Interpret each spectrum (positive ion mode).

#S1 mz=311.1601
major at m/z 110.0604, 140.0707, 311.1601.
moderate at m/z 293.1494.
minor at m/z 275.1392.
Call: Composition C15H23N2O5+; not identified further. Collision energy 27.5.
Peak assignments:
  311.1601 C15H23N2O5+ precursor
  293.1494 C15H21N2O4+
  275.1392 C15H19N2O3+
  140.0707 C7H10NO2+
  110.0604 C6H8NO+

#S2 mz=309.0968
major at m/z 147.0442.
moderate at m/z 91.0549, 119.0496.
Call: Composition C15H17O7+; not identified further. Class: Cinnamic acids and derivatives. Collision energy 27.5.
Peak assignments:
  147.0442 C9H7O2+
  119.0496 C8H7O+
  91.0549 C7H7+

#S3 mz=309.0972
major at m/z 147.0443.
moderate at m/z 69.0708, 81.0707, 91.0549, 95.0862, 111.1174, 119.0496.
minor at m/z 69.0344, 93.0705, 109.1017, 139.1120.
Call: Composition C15H17O7+; not identified further. Collision energy 27.5.
Peak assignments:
  147.0443 C9H7O2+
  119.0496 C8H7O+
  109.1017 C8H13+
  95.0862 C7H11+
  93.0705 C7H9+
  91.0549 C7H7+
  81.0707 C6H9+
  69.0708 C5H9+
  69.0344 C4H5O+

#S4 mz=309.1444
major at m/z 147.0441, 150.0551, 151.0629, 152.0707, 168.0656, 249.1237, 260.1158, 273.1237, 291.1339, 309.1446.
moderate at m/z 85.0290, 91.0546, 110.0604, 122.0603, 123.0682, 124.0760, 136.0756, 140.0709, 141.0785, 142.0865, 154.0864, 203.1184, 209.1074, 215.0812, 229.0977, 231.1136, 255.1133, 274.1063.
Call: Ion C15H21N2O5+, likely [M+H]+ of C15H20N2O5; structure open. Collision energy 27.5.
Peak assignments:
  309.1446 C15H21N2O5+ precursor
  291.1339 C15H19N2O4+
  273.1237 C15H17N2O3+
  260.1158 C14H16N2O3+•
  255.1133 C15H15N2O2+
  249.1237 C13H17N2O3+
  231.1136 C13H15N2O2+
  229.0977 C13H13N2O2+
  215.0812 C12H11N2O2+
  209.1074 C14H13N2+
  203.1184 C12H15N2O+
  168.0656 C8H10NO3+
  154.0864 C8H12NO2+
  152.0707 C8H10NO2+
  151.0629 C8H9NO2+•
  150.0551 C8H8NO2+
  147.0441 C9H7O2+
  142.0865 C7H12NO2+
  140.0709 C7H10NO2+
  136.0756 C8H10NO+
  124.0760 C7H10NO+
  123.0682 C7H9NO+•
  122.0603 C7H8NO+
  110.0604 C6H8NO+
  91.0546 C7H7+
  85.0290 C4H5O2+

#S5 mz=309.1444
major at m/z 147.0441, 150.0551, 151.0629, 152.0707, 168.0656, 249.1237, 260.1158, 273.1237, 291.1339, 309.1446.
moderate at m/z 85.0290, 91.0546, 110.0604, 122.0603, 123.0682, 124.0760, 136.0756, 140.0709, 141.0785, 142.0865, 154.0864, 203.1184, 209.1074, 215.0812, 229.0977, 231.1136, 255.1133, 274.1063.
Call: Ion C15H21N2O5+, likely [M+H]+ of C15H20N2O5; structure open. Collision energy 27.5.
Peak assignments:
  309.1446 C15H21N2O5+ precursor
  291.1339 C15H19N2O4+
  273.1237 C15H17N2O3+
  260.1158 C14H16N2O3+•
  255.1133 C15H15N2O2+
  249.1237 C13H17N2O3+
  231.1136 C13H15N2O2+
  229.0977 C13H13N2O2+
  215.0812 C12H11N2O2+
  209.1074 C14H13N2+
  203.1184 C12H15N2O+
  168.0656 C8H10NO3+
  154.0864 C8H12NO2+
  152.0707 C8H10NO2+
  151.0629 C8H9NO2+•
  150.0551 C8H8NO2+
  147.0441 C9H7O2+
  142.0865 C7H12NO2+
  140.0709 C7H10NO2+
  136.0756 C8H10NO+
  124.0760 C7H10NO+
  123.0682 C7H9NO+•
  122.0603 C7H8NO+
  110.0604 C6H8NO+
  91.0546 C7H7+
  85.0290 C4H5O2+

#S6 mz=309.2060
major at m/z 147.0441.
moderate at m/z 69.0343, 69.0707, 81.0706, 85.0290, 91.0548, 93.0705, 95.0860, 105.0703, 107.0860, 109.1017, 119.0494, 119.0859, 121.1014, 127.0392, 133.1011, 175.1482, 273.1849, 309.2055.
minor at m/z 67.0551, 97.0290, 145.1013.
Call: Composition C18H29O4+; not identified further. Collision energy 27.5.
Peak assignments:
  309.2055 C18H29O4+ precursor
  273.1849 C18H25O2+
  175.1482 C13H19+
  147.0441 C9H7O2+
  145.1013 C11H13+
  133.1011 C10H13+
  127.0392 C6H7O3+
  121.1014 C9H13+
  119.0859 C9H11+
  119.0494 C8H7O+
  109.1017 C8H13+
  107.0860 C8H11+
  105.0703 C8H9+
  97.0290 C5H5O2+
  95.0860 C7H11+
  93.0705 C7H9+
  91.0548 C7H7+
  85.0290 C4H5O2+
  81.0706 C6H9+
  69.0707 C5H9+
  69.0343 C4H5O+
  67.0551 C5H7+

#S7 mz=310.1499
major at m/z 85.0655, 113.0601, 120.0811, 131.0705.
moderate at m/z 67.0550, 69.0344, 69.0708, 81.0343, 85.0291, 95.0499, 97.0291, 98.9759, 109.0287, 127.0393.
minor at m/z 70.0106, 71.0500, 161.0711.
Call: Composition C12H24NO8+; not identified further. Collision energy 27.5.
Peak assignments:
  131.0705 C6H11O3+
  127.0393 C6H7O3+
  113.0601 C6H9O2+
  109.0287 C6H5O2+
  97.0291 C5H5O2+
  95.0499 C6H7O+
  85.0655 C5H9O+
  85.0291 C4H5O2+
  81.0343 C5H5O+
  71.0500 C4H7O+
  69.0708 C5H9+
  69.0344 C4H5O+
  67.0550 C5H7+

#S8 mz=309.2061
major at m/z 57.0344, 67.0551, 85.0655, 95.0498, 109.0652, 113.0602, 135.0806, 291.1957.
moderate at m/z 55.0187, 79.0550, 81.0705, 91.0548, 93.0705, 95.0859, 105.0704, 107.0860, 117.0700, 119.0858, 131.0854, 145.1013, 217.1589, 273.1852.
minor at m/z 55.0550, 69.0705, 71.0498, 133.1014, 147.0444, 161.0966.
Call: Composition C18H29O4+; not identified further. Collision energy 27.5.
Structure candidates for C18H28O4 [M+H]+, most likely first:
  0.11 9-L1-PhytoP (LMFA02030005), CCC1=C(C=CC(O)CCCCCCCC(=O)O)CCC1=O
  0.89 not listed
Peak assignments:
  291.1957 C18H27O3+
  273.1852 C18H25O2+
  217.1589 C15H21O+
  161.0966 C11H13O+
  147.0444 C9H7O2+
  145.1013 C11H13+
  135.0806 C9H11O+
  133.1014 C10H13+
  131.0854 C10H11+
  119.0858 C9H11+
  117.0700 C9H9+
  113.0602 C6H9O2+
  109.0652 C7H9O+
  107.0860 C8H11+
  105.0704 C8H9+
  95.0859 C7H11+
  95.0498 C6H7O+
  93.0705 C7H9+
  91.0548 C7H7+
  85.0655 C5H9O+
  81.0705 C6H9+
  79.0550 C6H7+
  71.0498 C4H7O+
  69.0705 C5H9+
  67.0551 C5H7+
  57.0344 C3H5O+
  55.0550 C4H7+
  55.0187 C3H3O+

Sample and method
Source given for the study: Camellia sinensis
MS platform: Q Exactive
Dataset: Reference metabolome of Camellia sinensis, several tissues, redundant spectra removed
